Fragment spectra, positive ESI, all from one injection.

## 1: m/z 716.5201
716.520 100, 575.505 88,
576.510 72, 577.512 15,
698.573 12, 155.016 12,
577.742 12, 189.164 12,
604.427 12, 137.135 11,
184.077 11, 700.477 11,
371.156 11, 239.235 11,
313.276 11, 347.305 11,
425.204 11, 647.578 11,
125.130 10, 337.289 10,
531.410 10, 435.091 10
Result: Ion formula C39H75NO8P+; adduct and structure open. Likely class: Glycerophospholipids. RT 40.9 min.

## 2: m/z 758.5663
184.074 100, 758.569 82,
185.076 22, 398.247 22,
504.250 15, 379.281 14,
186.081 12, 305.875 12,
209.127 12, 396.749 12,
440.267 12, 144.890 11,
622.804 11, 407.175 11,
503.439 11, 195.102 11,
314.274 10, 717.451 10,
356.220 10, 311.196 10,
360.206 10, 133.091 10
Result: C42H81NO8P+; most likely C42H80NO8P as [M+H]+. No structure assigned. RT 41.4 min.

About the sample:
Instrument: maXis
Sample metadata: dose: 10 mg per 100 uL; run type: medium control; material: plant feed
Project: Autism MIA mouse model 20140808
